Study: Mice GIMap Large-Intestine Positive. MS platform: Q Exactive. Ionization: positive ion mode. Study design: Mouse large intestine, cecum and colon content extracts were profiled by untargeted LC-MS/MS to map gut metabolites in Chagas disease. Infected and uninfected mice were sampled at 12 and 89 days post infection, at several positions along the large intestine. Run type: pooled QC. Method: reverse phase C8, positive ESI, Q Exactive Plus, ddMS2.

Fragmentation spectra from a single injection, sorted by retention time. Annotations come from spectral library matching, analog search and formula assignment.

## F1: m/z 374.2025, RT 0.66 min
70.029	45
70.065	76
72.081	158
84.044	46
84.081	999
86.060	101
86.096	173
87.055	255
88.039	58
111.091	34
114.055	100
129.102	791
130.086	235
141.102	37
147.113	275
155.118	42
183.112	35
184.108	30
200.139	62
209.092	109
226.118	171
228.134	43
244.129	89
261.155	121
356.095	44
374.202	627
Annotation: Ion C15H28N5O6+, likely [M+H]+ of C15H27N5O6; structure open. (p = 0.84).
Annotated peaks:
- m/z 374.202 C15H28N5O6+ precursor
- m/z 261.155 C10H21N4O4+ (loss of C5H7NO2)
- m/z 244.129 C10H18N3O4+ (loss of C5H10N2O2)
- m/z 228.134 C10H18N3O3+ (loss of C5H10N2O3)
- m/z 226.118 C10H16N3O3+ (loss of C5H12N2O3)
- m/z 209.092 C10H13N2O3+ (loss of C5H15N3O3)
- m/z 200.139 C9H18N3O2+ (loss of C6H10N2O4)
- m/z 155.118 C8H15N2O+
- m/z 147.113 C6H15N2O2+
- m/z 130.086 C6H12NO2+
- m/z 129.102 C6H13N2O+
- m/z 114.055 C5H8NO2+
- m/z 88.039 C3H6NO2+
- m/z 87.055 C3H7N2O+
- m/z 86.096 C5H12N+
- m/z 86.060 C4H8NO+
- m/z 84.081 C5H10N+
- m/z 84.044 C4H6NO+
- m/z 72.081 C4H10N+
- m/z 70.065 C4H8N+
- m/z 70.029 C3H4NO+

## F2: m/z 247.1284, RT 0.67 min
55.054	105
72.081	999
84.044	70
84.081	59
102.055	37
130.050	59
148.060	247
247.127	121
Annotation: [M+H]+ of Val-Glu (C10H18N2O5); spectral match. OC(=O)CCC(NC(=O)C(N)C(C)C)C(=O)O.
Annotated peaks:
- m/z 247.127 C10H19N2O5+ precursor
- m/z 148.060 C5H10NO4+ (*NC(CCC(=O)O)C(=O)O)
- m/z 130.050 C5H8NO3+ (loss of C5H11NO2)
- m/z 102.055 C4H8NO2+ (loss of C6H11NO3)
- m/z 84.044 C4H6NO+ (loss of C6H13NO4)
- m/z 72.081 C4H10N+ valine immonium
- m/z 55.054 C4H7+ (loss of C6H12N2O5)

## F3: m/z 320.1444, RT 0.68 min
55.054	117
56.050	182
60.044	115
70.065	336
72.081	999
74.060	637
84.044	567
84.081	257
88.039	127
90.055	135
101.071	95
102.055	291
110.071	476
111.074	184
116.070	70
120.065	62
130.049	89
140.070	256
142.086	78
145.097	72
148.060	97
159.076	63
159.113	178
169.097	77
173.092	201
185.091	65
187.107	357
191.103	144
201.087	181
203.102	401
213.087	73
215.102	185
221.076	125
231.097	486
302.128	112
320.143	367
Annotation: Ion C12H22N3O7+, likely [M+H]+ of C12H21N3O7; structure open. (p = 0.99).
Annotated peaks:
- m/z 320.143 C12H22N3O7+ precursor
- m/z 231.097 C9H15N2O5+ (loss of C3H7NO2)
- m/z 221.076 C7H13N2O6+ (loss of C5H9NO)
- m/z 215.102 C9H15N2O4+ (loss of C3H7NO3)
- m/z 213.087 C9H13N2O4+ (loss of C3H9NO3)
- m/z 203.102 C8H15N2O4+ (loss of C4H7NO3)
- m/z 201.087 C8H13N2O4+ (loss of C4H9NO3)
- m/z 191.103 C7H15N2O4+ (loss of C5H7NO3)
- m/z 187.107 C8H15N2O3+ (loss of C4H7NO4)
- m/z 185.091 C8H13N2O3+ (loss of C4H9NO4)
- m/z 173.092 C7H13N2O3+ (loss of C5H9NO4)
- m/z 169.097 C8H13N2O2+ (loss of C4H9NO5)
- m/z 159.113 C7H15N2O2+ (loss of C5H7NO5)
- m/z 159.076 C6H11N2O3+ (loss of C6H11NO4)
- m/z 148.060 C5H10NO4+ (loss of C7H12N2O3)
- m/z 145.097 C6H13N2O2+ (loss of C6H9NO5)
- m/z 142.086 C7H12NO2+ (loss of C5H10N2O5)
- m/z 140.070 C7H10NO2+ (loss of C5H12N2O5)
- m/z 130.049 C5H8NO3+ (loss of C7H14N2O4)
- m/z 120.065 C4H10NO3+
- m/z 116.070 C5H10NO2+
- m/z 110.071 C5H8N3+
- m/z 102.055 C4H8NO2+
- m/z 101.071 C4H9N2O+
- m/z 90.055 C3H8NO2+
- m/z 88.039 C3H6NO2+
- m/z 84.081 C5H10N+
- m/z 84.044 C4H6NO+
- m/z 74.060 C3H8NO+
- m/z 72.081 C4H10N+
- m/z 70.065 C4H8N+
- m/z 60.044 C2H6NO+
- m/z 56.050 C3H6N+
- m/z 55.054 C4H7+

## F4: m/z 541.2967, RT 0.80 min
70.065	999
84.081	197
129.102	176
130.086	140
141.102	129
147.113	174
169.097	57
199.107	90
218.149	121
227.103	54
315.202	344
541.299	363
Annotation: Ion C24H41N6O8+, likely [M+H]+ of C24H40N6O8; structure open. (p = 1.00).
Annotated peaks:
- m/z 541.299 C24H41N6O8+ precursor
- m/z 315.202 C14H27N4O4+
- m/z 227.103 C10H15N2O4+
- m/z 218.149 C9H20N3O3+
- m/z 199.107 C9H15N2O3+
- m/z 169.097 C8H13N2O2+
- m/z 147.113 C6H15N2O2+
- m/z 141.102 C7H13N2O+
- m/z 130.086 C6H12NO2+
- m/z 129.102 C6H13N2O+
- m/z 84.081 C5H10N+
- m/z 70.065 C4H8N+
Structure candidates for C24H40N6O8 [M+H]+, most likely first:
- CC(NC(=O)C1CCCN1C(=O)C(CCC(=O)O)NC(=O)C1CCCN1)C(=O)NC(CCCCN)C(=O)O (in silico) (0.22)
- something else (0.78)

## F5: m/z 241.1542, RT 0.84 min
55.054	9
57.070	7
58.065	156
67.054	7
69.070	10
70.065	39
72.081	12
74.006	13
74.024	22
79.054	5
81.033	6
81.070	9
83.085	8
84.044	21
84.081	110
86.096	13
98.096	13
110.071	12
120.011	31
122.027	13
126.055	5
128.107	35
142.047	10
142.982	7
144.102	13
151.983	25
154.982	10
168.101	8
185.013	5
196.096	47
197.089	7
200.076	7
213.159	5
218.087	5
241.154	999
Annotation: Composition C12H21N2O3+; not identified further. (p = 1.00).
Annotated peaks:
- m/z 241.154 C12H21N2O3+ precursor
- m/z 196.096 C10H14NO3+ (loss of C2H7N)
- m/z 168.101 C9H14NO2+ (loss of C3H7NO)
- m/z 144.102 C7H14NO2+ (loss of C5H7NO)
- m/z 128.107 C7H14NO+ (loss of C5H7NO2)
- m/z 98.096 C6H12N+ (loss of C6H9NO3)
- m/z 86.096 C5H12N+ (loss of C7H9NO3)
- m/z 84.081 C5H10N+ (loss of C7H11NO3)
- m/z 84.044 C4H6NO+ (loss of C8H15NO2)
- m/z 83.085 C6H11+ (loss of C6H10N2O3)
- m/z 81.070 C6H9+ (loss of C6H12N2O3)
- m/z 81.033 C5H5O+ (loss of C7H16N2O2)
- m/z 74.024 C2H4NO2+ (loss of C10H17NO)
- m/z 72.081 C4H10N+ (loss of C8H11NO3)
- m/z 70.065 C4H8N+ (loss of C8H13NO3)
- m/z 69.070 C5H9+ (loss of C7H12N2O3)
- m/z 67.054 C5H7+ (loss of C7H14N2O3)
- m/z 58.065 C3H8N+ (loss of C9H13NO3)
- m/z 57.070 C4H9+ (loss of C8H12N2O3)
- m/z 55.054 C4H7+ (loss of C8H14N2O3)
Structure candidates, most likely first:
- N,N-dimethyl-prolyl-proline, C[N+]1(C)CCCC1C(=O)N1CCCC1C(=O)O as [M]+ (0.30)
- CN(C)CCC=CC(=O)N1CCCC1C(=O)O as [M+H]+ (in silico) (0.03)
- something else (0.67)
